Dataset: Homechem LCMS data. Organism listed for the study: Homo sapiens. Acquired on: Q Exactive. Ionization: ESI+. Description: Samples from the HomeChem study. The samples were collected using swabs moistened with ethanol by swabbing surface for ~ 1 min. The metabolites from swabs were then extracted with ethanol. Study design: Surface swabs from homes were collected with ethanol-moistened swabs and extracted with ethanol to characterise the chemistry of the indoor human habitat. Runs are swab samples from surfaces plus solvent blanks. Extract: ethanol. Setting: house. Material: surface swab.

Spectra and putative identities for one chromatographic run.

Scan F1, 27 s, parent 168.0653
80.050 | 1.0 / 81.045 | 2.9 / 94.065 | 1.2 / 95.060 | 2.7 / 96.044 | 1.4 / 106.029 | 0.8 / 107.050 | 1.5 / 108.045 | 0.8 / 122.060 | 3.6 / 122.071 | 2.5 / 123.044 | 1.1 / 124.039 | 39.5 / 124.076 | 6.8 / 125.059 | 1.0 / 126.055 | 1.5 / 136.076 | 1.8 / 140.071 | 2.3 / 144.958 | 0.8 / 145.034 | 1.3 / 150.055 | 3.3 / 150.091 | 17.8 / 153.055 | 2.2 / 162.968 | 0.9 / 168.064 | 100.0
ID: Composition C8H10NO3+; not identified further. Possibly formed in the source. (p = 0.99).
Annotated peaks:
- 122.060 C7H8NO+
- 124.039 C6H6NO2+
- 124.076 C7H10NO+
- 140.071 C7H10NO2+
- 150.055 C8H8NO2+
- 168.064 precursor

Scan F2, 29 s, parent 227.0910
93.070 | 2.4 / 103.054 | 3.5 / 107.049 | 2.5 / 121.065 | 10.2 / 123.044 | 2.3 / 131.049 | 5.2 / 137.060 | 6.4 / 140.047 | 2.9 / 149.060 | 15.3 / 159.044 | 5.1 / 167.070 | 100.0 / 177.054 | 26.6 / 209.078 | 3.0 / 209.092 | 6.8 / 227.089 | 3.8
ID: C11H15O5+; most likely C11H14O5 as [M+H]+. No structure assigned. (p = 0.97).
Annotated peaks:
- 121.065 C8H9O+
- 131.049 C9H7O+
- 137.060 C8H9O2+
- 149.060 C9H9O2+
- 159.044 C10H7O2+
- 167.070 C9H11O3+
- 177.054 C10H9O3+
- 227.089 precursor

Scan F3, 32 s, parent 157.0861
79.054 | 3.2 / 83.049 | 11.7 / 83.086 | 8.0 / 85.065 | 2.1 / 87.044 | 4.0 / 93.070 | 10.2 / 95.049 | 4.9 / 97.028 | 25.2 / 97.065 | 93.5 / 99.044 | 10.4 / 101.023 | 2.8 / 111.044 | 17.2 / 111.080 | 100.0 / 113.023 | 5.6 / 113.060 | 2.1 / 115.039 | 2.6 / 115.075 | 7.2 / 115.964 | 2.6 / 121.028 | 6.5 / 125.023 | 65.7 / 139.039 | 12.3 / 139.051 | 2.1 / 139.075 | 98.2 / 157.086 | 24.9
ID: C8H13O3+; most likely C8H12O3 as [M+H]+. No structure assigned. (p = 0.81).
Annotated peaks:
- 83.049 C5H7O+
- 83.086 C6H11+
- 93.070 C7H9+
- 95.049 C6H7O+
- 97.028 C5H5O2+
- 97.065 C6H9O+
- 99.044 C5H7O2+
- 111.044 C6H7O2+
- 111.080 C7H11O+
- 113.023 C5H5O3+
- 115.075 C6H11O2+
- 139.075 C8H11O2+
- 157.086 precursor

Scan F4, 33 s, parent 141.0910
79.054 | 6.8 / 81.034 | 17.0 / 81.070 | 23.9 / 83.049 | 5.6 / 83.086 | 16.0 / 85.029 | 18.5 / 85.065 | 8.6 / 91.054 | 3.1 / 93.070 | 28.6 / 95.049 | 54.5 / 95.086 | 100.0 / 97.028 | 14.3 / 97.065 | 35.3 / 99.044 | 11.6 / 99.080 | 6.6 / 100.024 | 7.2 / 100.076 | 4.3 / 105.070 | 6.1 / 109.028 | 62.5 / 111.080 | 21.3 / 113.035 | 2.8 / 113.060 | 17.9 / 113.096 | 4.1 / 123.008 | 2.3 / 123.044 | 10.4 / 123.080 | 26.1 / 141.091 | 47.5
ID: Composition C8H13O2+; not identified further. (p = 1.00).
Ranked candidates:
- 3-(oxan-2-yl)propanoic acid, O=C(O)CCC1CCCCO1 as [M+H-H2O]+ (21%)
- Dimedone, CC1(C)CC(=O)CC(=O)C1 as [M+H]+ (10%)
- 5-(1-hydroxy-2-methylpropyl)oxolan-2-one, CC(C)C(O)C1CCC(=O)O1 as [M+H-H2O]+ (6%)
- other (63%)
Annotated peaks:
- 79.054 C6H7+
- 81.034 C5H5O+
- 81.070 C6H9+
- 83.049 C5H7O+
- 83.086 C6H11+
- 85.029 C4H5O2+
- 85.065 C5H9O+
- 93.070 C7H9+
- 95.049 C6H7O+
- 95.086 C7H11+
- 97.028 C5H5O2+
- 97.065 C6H9O+
- 99.044 C5H7O2+
- 99.080 C6H11O+
- 105.070 C8H9+
- 111.080 C7H11O+
- 113.060 C6H9O2+
- 113.096 C7H13O+
- 141.091 precursor

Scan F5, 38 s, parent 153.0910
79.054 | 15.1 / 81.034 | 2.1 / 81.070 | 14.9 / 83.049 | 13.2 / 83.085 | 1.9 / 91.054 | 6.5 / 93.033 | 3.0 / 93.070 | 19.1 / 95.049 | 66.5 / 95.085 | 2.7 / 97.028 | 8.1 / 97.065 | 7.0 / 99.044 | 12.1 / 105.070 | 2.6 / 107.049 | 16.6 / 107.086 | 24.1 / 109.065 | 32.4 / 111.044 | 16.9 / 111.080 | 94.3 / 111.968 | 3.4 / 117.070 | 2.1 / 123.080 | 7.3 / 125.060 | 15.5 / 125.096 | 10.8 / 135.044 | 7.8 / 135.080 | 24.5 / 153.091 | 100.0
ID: Composition C9H13O2+; not identified further. (p = 1.00).
Annotated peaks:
- 79.054 C6H7+
- 81.070 C6H9+
- 83.049 C5H7O+
- 91.054 C7H7+
- 93.070 C7H9+
- 95.049 C6H7O+
- 97.028 C5H5O2+
- 97.065 C6H9O+
- 99.044 C5H7O2+
- 107.049 C7H7O+
- 107.086 C8H11+
- 109.065 C7H9O+
- 111.044 C6H7O2+
- 111.080 C7H11O+
- 125.060 C7H9O2+
- 153.091 precursor

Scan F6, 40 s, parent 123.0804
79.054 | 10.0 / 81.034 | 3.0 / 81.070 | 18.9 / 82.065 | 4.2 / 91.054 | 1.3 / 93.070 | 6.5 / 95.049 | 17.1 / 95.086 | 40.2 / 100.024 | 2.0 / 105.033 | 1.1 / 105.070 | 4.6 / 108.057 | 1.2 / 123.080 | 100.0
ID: Composition C8H11O+; not identified further. (p = 1.00).
Ranked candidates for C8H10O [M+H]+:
- 2-Methylbenzyl alcohol, Cc1ccccc1CO (10%)
- other (90%)
Annotated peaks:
- 79.054 C6H7+
- 81.034 C5H5O+
- 81.070 C6H9+
- 93.070 C7H9+
- 95.049 C6H7O+
- 95.086 C7H11+
- 105.070 C8H9+

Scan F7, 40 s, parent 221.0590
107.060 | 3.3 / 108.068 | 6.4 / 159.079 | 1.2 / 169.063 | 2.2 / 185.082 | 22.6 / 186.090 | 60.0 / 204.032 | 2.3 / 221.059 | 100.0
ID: Composition C10H10ClN4+; not identified further. (p = 1.00).
Annotated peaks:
- 107.060 C6H7N2+
- 108.068 C6H8N2+•
- 185.082 C10H9N4+
- 186.090 C10H10N4+•
- 221.059 precursor

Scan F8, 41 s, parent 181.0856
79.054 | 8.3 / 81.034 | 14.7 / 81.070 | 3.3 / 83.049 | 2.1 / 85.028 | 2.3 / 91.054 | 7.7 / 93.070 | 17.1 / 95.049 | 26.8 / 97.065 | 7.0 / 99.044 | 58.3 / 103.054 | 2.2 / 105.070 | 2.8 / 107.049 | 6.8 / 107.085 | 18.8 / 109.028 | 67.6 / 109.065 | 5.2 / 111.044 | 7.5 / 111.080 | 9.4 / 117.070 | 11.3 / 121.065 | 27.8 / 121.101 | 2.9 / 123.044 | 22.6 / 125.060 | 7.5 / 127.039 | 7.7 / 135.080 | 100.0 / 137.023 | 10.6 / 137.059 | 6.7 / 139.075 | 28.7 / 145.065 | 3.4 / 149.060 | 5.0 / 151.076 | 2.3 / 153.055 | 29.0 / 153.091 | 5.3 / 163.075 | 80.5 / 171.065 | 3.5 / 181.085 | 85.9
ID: Composition C10H13O3+; not identified further. (p = 1.00).
Annotated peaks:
- 79.054 C6H7+
- 81.034 C5H5O+
- 91.054 C7H7+
- 93.070 C7H9+
- 95.049 C6H7O+
- 97.065 C6H9O+
- 99.044 C5H7O2+
- 107.049 C7H7O+
- 107.085 C8H11+
- 109.028 C6H5O2+
- 109.065 C7H9O+
- 111.044 C6H7O2+
- 111.080 C7H11O+
- 117.070 C9H9+
- 121.065 C8H9O+
- 123.044 C7H7O2+
- 125.060 C7H9O2+
- 127.039 C6H7O3+
- 137.023 C7H5O3+
- 137.059 C8H9O2+
- 139.075 C8H11O2+
- 149.060 C9H9O2+
- 153.055 C8H9O3+
- 153.091 C9H13O2+
- 163.075 C10H11O2+
- 181.085 precursor

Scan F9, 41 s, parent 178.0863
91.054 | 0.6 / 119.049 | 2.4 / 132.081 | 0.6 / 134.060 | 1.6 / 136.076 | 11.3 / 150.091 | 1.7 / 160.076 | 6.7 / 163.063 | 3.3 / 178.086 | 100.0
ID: Composition C10H12NO2+; not identified further. (p = 1.00).
Annotated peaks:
- 91.054 C7H7+
- 119.049 C8H7O+
- 132.081 C9H10N+
- 134.060 C8H8NO+
- 136.076 C8H10NO+
- 150.091 C9H12NO+
- 160.076 C10H10NO+
- 163.063 C9H9NO2+•
- 178.086 precursor

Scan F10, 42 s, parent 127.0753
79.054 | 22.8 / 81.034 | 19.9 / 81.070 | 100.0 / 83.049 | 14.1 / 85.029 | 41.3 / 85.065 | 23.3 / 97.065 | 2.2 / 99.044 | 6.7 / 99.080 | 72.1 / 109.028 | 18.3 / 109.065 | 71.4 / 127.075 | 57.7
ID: Composition C7H11O2+; not identified further. (p = 1.00).
Annotated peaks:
- 79.054 C6H7+
- 81.034 C5H5O+
- 81.070 C6H9+
- 83.049 C5H7O+
- 85.029 C4H5O2+
- 85.065 C5H9O+
- 99.044 C5H7O2+
- 99.080 C6H11O+
- 109.065 C7H9O+
- 127.075 precursor

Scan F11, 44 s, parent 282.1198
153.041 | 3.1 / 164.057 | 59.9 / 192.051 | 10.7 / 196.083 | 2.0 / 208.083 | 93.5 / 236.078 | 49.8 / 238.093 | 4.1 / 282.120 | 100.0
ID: C11H16N5O4+; most likely C11H15N5O4 as [M+H]+. No structure assigned. Class: Imidazopyrimidines. (p = 0.95).
Annotated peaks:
- 164.057 C6H6N5O+
- 192.051 C7H6N5O2+
- 208.083 C8H10N5O2+
- 236.078 C9H10N5O3+
- 238.093 C9H12N5O3+
- 282.120 precursor

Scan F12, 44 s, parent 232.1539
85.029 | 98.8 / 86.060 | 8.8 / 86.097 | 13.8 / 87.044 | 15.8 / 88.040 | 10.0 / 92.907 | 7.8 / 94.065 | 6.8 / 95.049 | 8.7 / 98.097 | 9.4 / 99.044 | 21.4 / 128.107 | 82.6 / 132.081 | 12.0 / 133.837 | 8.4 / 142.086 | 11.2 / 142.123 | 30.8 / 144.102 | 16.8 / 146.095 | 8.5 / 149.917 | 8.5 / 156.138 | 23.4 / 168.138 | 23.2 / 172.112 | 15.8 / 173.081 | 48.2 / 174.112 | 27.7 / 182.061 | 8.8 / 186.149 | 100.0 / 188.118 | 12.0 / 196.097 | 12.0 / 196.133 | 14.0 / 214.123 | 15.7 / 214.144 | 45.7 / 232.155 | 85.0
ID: Fragments are those of a acylcarnitine. Mass fits CAR 4:0, C11H21NO4, as [M+H]+.
Annotated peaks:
- 85.029 C4H5O2+
- 86.060 C4H8NO+
- 86.097 C5H12N+
- 87.044 C4H7O2+
- 88.040 C3H6NO2+
- 94.065 C6H8N+
- 95.049 C6H7O+
- 98.097 C6H12N+
- 99.044 C5H7O2+
- 128.107 C7H14NO+
- 132.081 C9H10N+
- 142.086 C7H12NO2+
- 142.123 C8H16NO+
- 144.102 C7H14NO2+
- 156.138 C9H18NO+
- 168.138 C10H18NO+
- 173.081 C8H13O4+
- 174.112 C8H16NO3+
- 186.149 C10H20NO2+
- 196.133 C11H18NO2+
- 214.144 C11H20NO3+
- 232.155 precursor

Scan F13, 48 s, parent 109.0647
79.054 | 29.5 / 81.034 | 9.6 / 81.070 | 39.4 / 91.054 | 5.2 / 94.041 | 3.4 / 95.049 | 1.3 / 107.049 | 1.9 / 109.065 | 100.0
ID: Composition C7H9O+; not identified further. (p = 1.00).
Annotated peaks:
- 79.054 C6H7+
- 81.034 C5H5O+
- 81.070 C6H9+
- 91.054 C7H7+
- 109.065 precursor

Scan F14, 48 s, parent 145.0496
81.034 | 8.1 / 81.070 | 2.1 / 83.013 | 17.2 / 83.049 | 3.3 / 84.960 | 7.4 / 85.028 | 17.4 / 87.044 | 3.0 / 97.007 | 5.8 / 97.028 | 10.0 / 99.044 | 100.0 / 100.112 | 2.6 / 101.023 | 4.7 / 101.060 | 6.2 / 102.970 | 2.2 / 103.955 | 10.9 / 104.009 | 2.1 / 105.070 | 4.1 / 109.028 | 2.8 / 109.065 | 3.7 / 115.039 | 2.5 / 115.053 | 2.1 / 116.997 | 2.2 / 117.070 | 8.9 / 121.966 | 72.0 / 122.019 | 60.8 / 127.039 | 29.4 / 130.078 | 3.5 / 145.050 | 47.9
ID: Composition C6H9O4+; not identified further. (p = 1.00).
Annotated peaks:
- 81.034 C5H5O+
- 83.013 C4H3O2+
- 85.028 C4H5O2+
- 97.028 C5H5O2+
- 99.044 C5H7O2+
- 101.023 C4H5O3+
- 101.060 C5H9O2+
- 127.039 C6H7O3+
- 145.050 precursor

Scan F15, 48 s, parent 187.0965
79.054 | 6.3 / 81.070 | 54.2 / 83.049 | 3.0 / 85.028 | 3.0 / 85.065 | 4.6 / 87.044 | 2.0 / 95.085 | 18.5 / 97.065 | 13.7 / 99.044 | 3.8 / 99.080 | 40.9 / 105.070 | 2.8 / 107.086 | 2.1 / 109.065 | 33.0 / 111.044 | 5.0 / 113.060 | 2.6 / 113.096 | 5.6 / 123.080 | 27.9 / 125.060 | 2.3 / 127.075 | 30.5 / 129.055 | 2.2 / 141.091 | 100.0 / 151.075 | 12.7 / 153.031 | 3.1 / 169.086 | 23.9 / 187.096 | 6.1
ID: C9H15O4+; most likely C9H14O4 as [M+H]+. No structure assigned. (p = 0.96).
Annotated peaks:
- 79.054 C6H7+
- 81.070 C6H9+
- 85.065 C5H9O+
- 95.085 C7H11+
- 97.065 C6H9O+
- 99.080 C6H11O+
- 109.065 C7H9O+
- 111.044 C6H7O2+
- 113.096 C7H13O+
- 127.075 C7H11O2+
- 141.091 C8H13O2+
- 151.075 C9H11O2+
- 169.086 C9H13O3+
- 187.096 precursor

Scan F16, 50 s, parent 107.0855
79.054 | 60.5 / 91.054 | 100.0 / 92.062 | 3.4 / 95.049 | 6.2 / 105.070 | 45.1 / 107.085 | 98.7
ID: Composition C8H11+; not identified further. (p = 1.00).
Ranked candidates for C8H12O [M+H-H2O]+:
- 2,5-dimethylcyclohexa-2,4-dien-1-ol, CC1=CC=C(C)C(O)C1 (7%)
- 1,5-dimethylcyclohexa-2,4-dien-1-ol, CC1=CC=CC(C)(O)C1 (6%)
- 1,4-dimethylcyclohexa-2,4-dien-1-ol, CC1=CCC(C)(O)C=C1 (5%)
- other (82%)
Annotated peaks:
- 79.054 C6H7+
- 91.054 C7H7+
- 107.085 precursor

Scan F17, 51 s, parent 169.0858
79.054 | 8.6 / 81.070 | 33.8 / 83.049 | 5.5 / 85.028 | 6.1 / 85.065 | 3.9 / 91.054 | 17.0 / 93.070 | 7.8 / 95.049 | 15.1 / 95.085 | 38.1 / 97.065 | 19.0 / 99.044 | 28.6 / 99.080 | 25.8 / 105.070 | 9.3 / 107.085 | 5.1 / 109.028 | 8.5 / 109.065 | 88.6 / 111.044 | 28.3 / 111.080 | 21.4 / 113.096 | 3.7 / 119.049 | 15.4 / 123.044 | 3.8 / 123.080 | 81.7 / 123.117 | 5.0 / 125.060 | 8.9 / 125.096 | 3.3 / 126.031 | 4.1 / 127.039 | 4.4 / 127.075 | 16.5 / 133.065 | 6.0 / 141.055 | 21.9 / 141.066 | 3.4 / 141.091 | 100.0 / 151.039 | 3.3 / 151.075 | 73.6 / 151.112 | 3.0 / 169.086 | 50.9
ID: Composition C9H13O3+; not identified further. (p = 1.00) May be an in-source fragment of F15.
Annotated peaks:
- 79.054 C6H7+
- 81.070 C6H9+
- 83.049 C5H7O+
- 85.028 C4H5O2+
- 91.054 C7H7+
- 93.070 C7H9+
- 95.049 C6H7O+
- 95.085 C7H11+
- 97.065 C6H9O+
- 99.044 C5H7O2+
- 99.080 C6H11O+
- 105.070 C8H9+
- 107.085 C8H11+
- 109.028 C6H5O2+
- 109.065 C7H9O+
- 111.044 C6H7O2+
- 111.080 C7H11O+
- 119.049 C8H7O+
- 125.060 C7H9O2+
- 127.039 C6H7O3+
- 127.075 C7H11O2+
- 133.065 C9H9O+
- 141.055 C7H9O3+
- 141.091 C8H13O2+
- 151.075 C9H11O2+
- 169.086 precursor

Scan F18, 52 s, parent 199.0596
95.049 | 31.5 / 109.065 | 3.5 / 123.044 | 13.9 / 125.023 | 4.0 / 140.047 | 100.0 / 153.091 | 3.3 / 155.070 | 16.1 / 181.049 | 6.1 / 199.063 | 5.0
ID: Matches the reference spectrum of Syringic acid. Formula C9H10O5, ion [M+H]+, structure COc1cc(C(=O)O)cc(OC)c1O.
Annotated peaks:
- 95.049 C6H7O+
- 123.044 C7H7O2+
- 125.023 C6H5O3+
- 140.047 C7H8O3+•
- 155.070 C8H11O3+
- 181.049 C9H9O4+
